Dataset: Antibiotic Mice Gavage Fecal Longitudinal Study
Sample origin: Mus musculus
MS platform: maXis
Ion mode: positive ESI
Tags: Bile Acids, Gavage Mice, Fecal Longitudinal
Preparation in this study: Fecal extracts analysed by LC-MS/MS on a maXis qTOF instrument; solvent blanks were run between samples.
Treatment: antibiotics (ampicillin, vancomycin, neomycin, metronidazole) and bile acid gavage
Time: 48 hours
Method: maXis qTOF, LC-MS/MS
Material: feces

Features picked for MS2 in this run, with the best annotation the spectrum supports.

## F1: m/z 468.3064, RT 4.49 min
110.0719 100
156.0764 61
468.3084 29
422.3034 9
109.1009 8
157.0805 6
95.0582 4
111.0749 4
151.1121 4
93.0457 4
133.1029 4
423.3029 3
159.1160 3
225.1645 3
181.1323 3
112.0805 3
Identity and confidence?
Likely formula C24H41N3O6 ([M+H]+, ion C24H42N3O6+). Class: Carboxylic acids and derivatives. Estimated probability 0.91.
Peaks: m/z 109.1009 C8H13+; m/z 110.0719 C5H8N3+; m/z 156.0764 C6H10N3O2+; m/z 422.3034 C23H40N3O4+ loss of CH2O2; m/z 468.3084 precursor

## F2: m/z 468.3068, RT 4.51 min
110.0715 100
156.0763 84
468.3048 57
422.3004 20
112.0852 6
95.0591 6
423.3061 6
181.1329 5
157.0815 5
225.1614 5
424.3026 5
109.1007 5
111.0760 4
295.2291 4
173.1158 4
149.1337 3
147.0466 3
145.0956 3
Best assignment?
Likely formula C24H41N3O6 ([M+H]+, ion C24H42N3O6+). Class: Carboxylic acids and derivatives. Estimated probability 0.91.
Peaks: m/z 109.1007 C8H13+; m/z 110.0715 C5H8N3+; m/z 156.0763 C6H10N3O2+; m/z 181.1329 C10H17N2O+; m/z 422.3004 C23H40N3O4+ loss of CH2O2; m/z 468.3048 precursor

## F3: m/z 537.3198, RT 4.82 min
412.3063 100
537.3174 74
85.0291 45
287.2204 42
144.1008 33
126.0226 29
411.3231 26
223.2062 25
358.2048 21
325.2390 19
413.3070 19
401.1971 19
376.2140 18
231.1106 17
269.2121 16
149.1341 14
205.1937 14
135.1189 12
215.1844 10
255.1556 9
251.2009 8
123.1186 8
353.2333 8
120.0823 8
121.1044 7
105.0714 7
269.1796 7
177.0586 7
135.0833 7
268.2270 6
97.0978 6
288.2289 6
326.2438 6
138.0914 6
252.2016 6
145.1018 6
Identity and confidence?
Likely formula C25H48N2O8S ([M+H]+, ion C25H49N2O8S+). Estimated probability 0.91.
Peaks: m/z 85.0291 C4H5O2+; m/z 126.0226 C2H8NO3S+; m/z 135.0833 C6H15OS+; m/z 138.0914 C8H12NO+; m/z 177.0586 C7H13O3S+; m/z 223.2062 C15H27O+; m/z 251.2009 C16H27O2+; m/z 255.1556 C9H23N2O6+; m/z 268.2270 C16H30NO2+; m/z 269.2121 C16H29O3+; m/z 287.2204 C16H31O4+; m/z 325.2390 C19H33O4+; m/z 353.2333 C20H33O5+; m/z 358.2048 C18H32NO4S+; m/z 376.2140 C18H34NO5S+; m/z 401.1971 C15H33N2O8S+; m/z 411.3231 C23H43N2O4+; m/z 412.3063 C23H42NO5+; m/z 537.3174 precursor
Candidates for C25H48N2O8S [M+H]+, with the chance of each: C[N+](C)(C)CC(CC(=O)[O-])OC(=O)CCCCCCCCCCCCCCC(=O)NCCS(=O)(=O)O (in silico) (0.22); none of these (0.78)

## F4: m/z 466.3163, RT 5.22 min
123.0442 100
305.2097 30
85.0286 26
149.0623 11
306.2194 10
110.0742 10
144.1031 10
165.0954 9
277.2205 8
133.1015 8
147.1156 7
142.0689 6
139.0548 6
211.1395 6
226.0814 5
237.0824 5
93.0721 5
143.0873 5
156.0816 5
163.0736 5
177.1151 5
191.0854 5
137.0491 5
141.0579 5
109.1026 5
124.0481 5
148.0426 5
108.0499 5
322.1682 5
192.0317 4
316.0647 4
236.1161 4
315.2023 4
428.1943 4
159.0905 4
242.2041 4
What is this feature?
Ion formula C26H44NO6+; adduct and structure open. Estimated probability 0.93.
Peaks: m/z 85.0286 C4H5O2+; m/z 123.0442 C7H7O2+; m/z 133.1015 C10H13+; m/z 139.0548 C11H7+; m/z 156.0816 C11H10N+; m/z 191.0854 C15H11+; m/z 305.2097 C19H29O3+; m/z 306.2194 C19H30O3+•

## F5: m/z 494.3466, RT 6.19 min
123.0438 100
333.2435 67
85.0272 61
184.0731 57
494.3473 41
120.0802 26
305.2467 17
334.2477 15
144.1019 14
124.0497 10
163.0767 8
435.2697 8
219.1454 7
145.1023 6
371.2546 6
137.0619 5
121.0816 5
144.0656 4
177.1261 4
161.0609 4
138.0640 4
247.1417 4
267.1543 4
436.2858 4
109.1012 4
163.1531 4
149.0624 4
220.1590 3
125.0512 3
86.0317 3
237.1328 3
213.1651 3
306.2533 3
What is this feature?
[M+H]+ of CAR 21:4;O2, C28H47NO6 (rule-based lipid annotation).
Peaks: m/z 120.0802 C8H10N+; m/z 123.0438 C7H7O2+; m/z 144.0656 C6H10NO3+; m/z 144.1019 C7H14NO2+; m/z 184.0731 C9H12O4+•; m/z 305.2467 C20H33O2+; m/z 333.2435 C21H33O3+; m/z 494.3473 precursor

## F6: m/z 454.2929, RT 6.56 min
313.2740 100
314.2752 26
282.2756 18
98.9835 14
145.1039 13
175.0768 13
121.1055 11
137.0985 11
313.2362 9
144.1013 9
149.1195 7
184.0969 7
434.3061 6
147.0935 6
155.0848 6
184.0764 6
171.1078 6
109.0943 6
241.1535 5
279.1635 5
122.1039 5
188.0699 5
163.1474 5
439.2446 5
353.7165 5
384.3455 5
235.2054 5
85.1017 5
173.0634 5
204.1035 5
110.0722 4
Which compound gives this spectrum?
Ion formula C21H45NO7P+; adduct and structure open. Class: Glycerophospholipids. Estimated probability 0.94.
Peaks: m/z 85.1017 C6H13+; m/z 98.9835 H4O4P+; m/z 144.1013 C7H14NO2+; m/z 155.0848 C12H11+; m/z 163.1474 C12H19+; m/z 184.0764 C12H10NO+; m/z 184.0969 C9H14NO3+; m/z 188.0699 C11H10NO2+; m/z 235.2054 C16H27O+; m/z 313.2362 C18H33O4+; m/z 313.2740 C19H37O3+

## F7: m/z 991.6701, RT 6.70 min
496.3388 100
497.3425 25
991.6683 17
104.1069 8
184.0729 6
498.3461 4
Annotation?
Ion formula C48H101N2O14P2+; adduct and structure open. Estimated probability 0.98.
Peaks: m/z 104.1069 C5H14NO+; m/z 184.0729 C5H15NO4P+; m/z 496.3388 C24H51NO7P+; m/z 991.6683 precursor

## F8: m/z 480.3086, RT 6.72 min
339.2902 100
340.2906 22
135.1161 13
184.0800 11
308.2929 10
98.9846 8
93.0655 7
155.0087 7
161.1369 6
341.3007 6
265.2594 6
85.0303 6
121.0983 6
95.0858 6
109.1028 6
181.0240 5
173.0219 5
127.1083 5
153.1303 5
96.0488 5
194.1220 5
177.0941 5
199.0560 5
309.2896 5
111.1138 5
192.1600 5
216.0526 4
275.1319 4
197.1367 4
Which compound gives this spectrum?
LPE 18:1, C23H46NO7P, [M+H]+; lysophosphatidylethanolamine by its class-specific fragments.
Peaks: m/z 95.0858 C7H11+; m/z 98.9846 H4O4P+; m/z 135.1161 C10H15+; m/z 173.0219 C3H10O6P+; m/z 192.1600 C9H22NO3+; m/z 339.2902 C21H39O3+

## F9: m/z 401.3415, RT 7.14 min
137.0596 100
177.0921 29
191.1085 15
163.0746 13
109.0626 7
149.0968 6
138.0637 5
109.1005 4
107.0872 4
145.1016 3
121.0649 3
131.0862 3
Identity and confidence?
Ion formula C27H45O2+; adduct and structure open. Class: Prenol lipids. Estimated probability 0.99.
Peaks: m/z 109.1005 C8H13+; m/z 137.0596 C8H9O2+; m/z 149.0968 C10H13O+; m/z 163.0746 C10H11O2+; m/z 177.0921 C11H13O2+
Candidates for C27H44O2 [M+H]+, with the chance of each: CC(=CCCC1(C)CCc2cc(O)cc(C)c2O1)CCCC(C)CCCC(C)C (0.30); none of these (0.70)

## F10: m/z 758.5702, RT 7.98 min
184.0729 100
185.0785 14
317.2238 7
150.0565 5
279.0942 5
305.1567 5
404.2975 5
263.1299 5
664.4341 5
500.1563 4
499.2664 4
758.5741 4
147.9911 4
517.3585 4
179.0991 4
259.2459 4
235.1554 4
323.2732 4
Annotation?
Fragments are those of a phosphatidylcholine. Mass fits PC 34:2, C42H80NO8P, as [M+H]+. Sum composition; the individual chains are not resolved.
Peaks: m/z 184.0729 C5H15NO4P+; m/z 317.2238 C17H34O3P+; m/z 758.5741 precursor

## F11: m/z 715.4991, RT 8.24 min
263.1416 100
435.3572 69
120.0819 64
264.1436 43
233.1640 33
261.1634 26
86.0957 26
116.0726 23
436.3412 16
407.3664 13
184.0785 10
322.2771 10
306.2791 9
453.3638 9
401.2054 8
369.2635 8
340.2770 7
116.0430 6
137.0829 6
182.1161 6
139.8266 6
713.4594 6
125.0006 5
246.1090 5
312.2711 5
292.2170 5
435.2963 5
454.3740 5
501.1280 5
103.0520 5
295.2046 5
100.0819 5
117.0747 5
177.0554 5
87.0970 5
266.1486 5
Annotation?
Likely formula C40H66N4O7 ([M+H]+, ion C40H67N4O7+). Class: Polypeptides. Estimated probability 0.92.
Peaks: m/z 86.0957 C5H12N+; m/z 137.0829 C6H9N4+; m/z 177.0554 C10H9O3+; m/z 233.1640 C14H21N2O+; m/z 246.1090 C9H16N3O5+; m/z 261.1634 C20H21+; m/z 306.2791 C20H36NO+; m/z 407.3664 C30H47+; m/z 435.2963 C23H39N4O4+; m/z 435.3572 C26H47N2O3+; m/z 436.3412 C26H46NO4+; m/z 453.3638 C21H49N4O6+

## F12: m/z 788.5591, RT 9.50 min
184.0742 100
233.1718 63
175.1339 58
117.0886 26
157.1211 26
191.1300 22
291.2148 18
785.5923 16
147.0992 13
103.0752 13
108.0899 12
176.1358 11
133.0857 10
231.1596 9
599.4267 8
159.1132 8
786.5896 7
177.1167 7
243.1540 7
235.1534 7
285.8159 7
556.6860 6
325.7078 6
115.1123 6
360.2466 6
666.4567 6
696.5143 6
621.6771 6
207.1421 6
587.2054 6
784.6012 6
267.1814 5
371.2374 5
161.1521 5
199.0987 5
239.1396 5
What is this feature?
[M+H]+ of PC O-38:8, C46H78NO7P (rule-based lipid annotation). Only the total of carbons and double bonds is known.
Peaks: m/z 103.0752 C5H11O2+; m/z 115.1123 C7H15O+; m/z 175.1339 C9H19O3+; m/z 184.0742 C5H15NO4P+; m/z 191.1300 C12H17NO+•; m/z 231.1596 C12H23O4+; m/z 239.1396 C10H24O4P+; m/z 371.2374 C27H31O+; m/z 696.5143 C43H71NO4P+ loss of C3H8O3

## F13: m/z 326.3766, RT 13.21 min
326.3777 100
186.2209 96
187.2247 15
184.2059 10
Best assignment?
Didecyl-dimethylammonium, CCCCCCCCCC[N+](C)(C)CCCCCCCCCC or a close isomer (C22H48N, [M]+). Class: Organonitrogen compounds. Estimated probability 0.96.
Peaks: m/z 184.2059 C12H26N+; m/z 186.2209 C12H28N+; m/z 326.3777 precursor
Candidates for C22H48N [M]+, with the chance of each: Didecyl-dimethylammonium, CCCCCCCCCC[N+](C)(C)CCCCCCCCCC (0.96); none of these (0.04)
